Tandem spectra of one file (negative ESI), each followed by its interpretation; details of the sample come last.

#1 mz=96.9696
- High: 96.9698 [precursor], 78.9591 [O3P- loss of H2O]
- Mid: 76.0566
The ion is H2O4P-. May be an in-source fragment. (p = 0.94). Observed at 218 s. Collision energy 30.

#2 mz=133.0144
- High: 133.0150 [precursor], 115.9212, 115.0043 [C4H3O4- loss of H2O], 71.0139 [C3H3O2- loss of CH2O3], 59.0140 [C2H3O2- loss of C2H2O3]
- Mid: 72.9933 [C2HO3- loss of C2H4O2], 66.0098, 57.0376, 52.9565
The ion is C4H5O5-. (p = 1.00). Observed at 219 s. Collision energy 40.

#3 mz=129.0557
- High: 67.0191 [C4H3O- loss of C2H6O2], 57.0345 [C3H5O- loss of C3H4O2]
- Mid: 129.0568 [precursor], 123.0868, 101.8624, 85.0821
The ion is C6H9O3-. (p = 1.00). Observed at 220 s. Collision energy 30.

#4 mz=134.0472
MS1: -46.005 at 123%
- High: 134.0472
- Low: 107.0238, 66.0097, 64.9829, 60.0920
The ion is C5H4N5-. (p = 0.99). Observed at 228 s. Collision energy 10.

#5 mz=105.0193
- High: 105.0191 [precursor], 75.0090 [C2H3O3- loss of CH2O]
- Mid: 79.1061, 59.0141 [C2H3O2- loss of CH2O2]
The ion is C3H5O4-. (p = 1.00). Observed at 228 s. Collision energy 30.

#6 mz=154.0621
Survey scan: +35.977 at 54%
- High: 154.0630 [precursor], 112.0520 [C4H6N3O- loss of C2H2O], 112.0400 [C5H6NO2- loss of CH2N2], 90.1206
Likely formula C6H9N3O2 ([M-H]-, ion C6H8N3O2-). (p = 0.92). Observed at 231 s. Collision energy 30.

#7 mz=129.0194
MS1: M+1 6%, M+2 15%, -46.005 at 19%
- High: 67.0189 [C4H3O- loss of CH2O3], 57.0347 [C3H5O- loss of C2O3]
- Mid: 129.0193 [precursor], 55.0191 [C3H3O- loss of C2H2O3]
The ion is C5H5O4-. (p = 1.00). Observed at 232 s. Collision energy 50.

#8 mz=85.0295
- High: 85.0295 [precursor]
- Mid: 57.0345 [C3H5O- loss of CO], 55.0190 [C3H3O- loss of CH2O]
- Low: 65.9488
Likely formula C4H6O2 ([M-H]-, ion C4H5O2-). (p = 0.97). Observed at 233 s. Collision energy 10.
Possible structures for C4H6O2 [M-H]- (probability): Methacrylic acid, C=C(C)C(=O)O 0.24; Cyclopropane carboxylic acid, O=C(O)C1CC1 0.10; 5-oxabicyclo[2.1.0]pentan-1-ol, OC12CCC1O2 0.10; none of these 0.56

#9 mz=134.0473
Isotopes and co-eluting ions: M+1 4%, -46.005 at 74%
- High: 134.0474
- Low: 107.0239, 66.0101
The ion is C5H4N5-. (p = 1.00). Observed at 233 s. Collision energy 10.

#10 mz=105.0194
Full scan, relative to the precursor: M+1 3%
- High: 105.0194 [precursor], 75.0088 [C2H3O3- loss of CH2O]
- Mid: 59.0138 [C2H3O2- loss of CH2O2]
- Low: 72.9931 [C2HO3- loss of CH4O]
The ion is C3H5O4-. (p = 1.00). Observed at 234 s. Collision energy 30.

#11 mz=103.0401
- High: 103.0402 [precursor], 59.0138 [C2H3O2- loss of C2H4O]
- Mid: 76.0068, 73.0296 [C3H5O2- loss of CH2O]
- Low: 57.0348 [C3H5O- loss of CH2O2]
The ion is C4H7O3-. (p = 1.00). Observed at 234 s. Collision energy 40.

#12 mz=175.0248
- High: 156.9445, 130.9653, 115.9548, 115.0039 [C4H3O4- loss of C2H4O2], 92.8973, 87.0088 [C3H3O3- loss of C3H4O3], 65.0325, 59.0139 [C2H3O2-]
The ion is C6H7O6-. (p = 1.00). Observed at 234 s. Collision energy 30.

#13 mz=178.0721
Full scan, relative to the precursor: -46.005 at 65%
- High: 178.0725 [precursor], 160.0619 [C6H10NO4- loss of H2O], 75.0090 [C2H3O3-], 59.0140 [C2H3O2-]
- Mid: 130.0514 [C5H8NO3- loss of CH4O2], 121.0719, 89.9785, 84.0452 [C4H6NO- loss of C2H6O4], 73.0293 [C3H5O2-], 56.0508 [C3H6N-], 55.9815, 50.9195
The ion is C6H12NO5-. (p = 0.99). Observed at 234 s. Collision energy 30.

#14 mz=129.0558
- High: 67.0190 [C4H3O- loss of C2H6O2], 57.0346 [C3H5O- loss of C3H4O2]
- Mid: 99.0089 [C4H3O3- loss of C2H6], 85.0294 [C4H5O2- loss of C2H4O], 73.0297 [C3H5O2- loss of C3H4O], 55.0192 [C3H3O- loss of C3H6O2]
- Low: 129.0565 [precursor], 86.0013, 83.0140, 71.0140 [C3H3O2- loss of C3H6O], 68.9982 [C3HO2- loss of C3H8O]
The ion is C6H9O3-. (p = 1.00). Observed at 234 s. Collision energy 30.

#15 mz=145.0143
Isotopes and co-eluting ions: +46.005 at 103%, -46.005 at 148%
- High: 145.0146 [precursor], 115.0037 [C4H3O4- loss of CH2O], 87.0088 [C3H3O3- loss of C2H2O2], 71.0138 [C3H3O2- loss of C2H2O3]
- Mid: 59.0138 [C2H3O2- loss of C3H2O3]
- Low: 66.0102, 58.0298, 55.0191 [C3H3O- loss of C2H2O4]
The ion is C5H5O5-. (p = 1.00). Observed at 236 s. Collision energy 40.

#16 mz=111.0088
- High: 111.0094 [precursor], 83.0137 [C4H3O2- loss of CO], 55.0190 [C3H3O- loss of C2O2]
Likely formula C5H4O3 ([M-H]-, ion C5H3O3-). (p = 0.98). Observed at 237 s. Collision energy 30.
Possible structures for C5H4O3 [M-H]- (probability): 3-hydroxy-2H-pyran-2-one, O=c1occcc1O 0.13; 2-hydroxyfuran-3-carbaldehyde, O=Cc1ccoc1O 0.06; 5-hydroxyfuran-2-carbaldehyde, O=Cc1ccc(O)o1 0.06; 3-hydroxyfuran-2-carbaldehyde, O=Cc1occc1O 0.04; 5-hydroxycyclopent-3-ene-1,2-dione, O=C1C=CC(O)C1=O (in silico) 0.04; none of these 0.67

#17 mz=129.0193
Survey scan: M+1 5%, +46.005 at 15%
- High: 67.0190 [C4H3O- loss of CH2O3], 57.0346 [C3H5O- loss of C2O3]
- Mid: 129.0195 [precursor], 85.0298 [C4H5O2- loss of CO2], 55.0190 [C3H3O- loss of C2H2O3]
- Low: 99.0091 [C4H3O3- loss of CH2O]
The ion is C5H5O4-. (p = 1.00). Observed at 238 s. Collision energy 50.

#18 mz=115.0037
- High: 115.0042 [precursor], 87.0088 [C3H3O3- loss of CO], 59.0139 [C2H3O2- loss of C2O2]
- Mid: 107.1165, 71.0503, 70.9634
Likely formula C4H4O4 ([M-H]-, ion C4H3O4-). (p = 0.90). Observed at 238 s. Collision energy 10.
Possible structures for C4H4O4 [M-H]- (probability): 2,3,4-trihydroxycyclobut-2-en-1-one, O=C1C(O)=C(O)C1O 0.26; Glycolide, O=C1COC(=O)CO1 0.13; 2-formyloxyprop-2-enoic acid, C=C(OC=O)C(=O)O 0.04; none of these 0.57

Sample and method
Mass spectrometer: Thermo Orbitrap Exploris 120
Run type: pooled QC
Sample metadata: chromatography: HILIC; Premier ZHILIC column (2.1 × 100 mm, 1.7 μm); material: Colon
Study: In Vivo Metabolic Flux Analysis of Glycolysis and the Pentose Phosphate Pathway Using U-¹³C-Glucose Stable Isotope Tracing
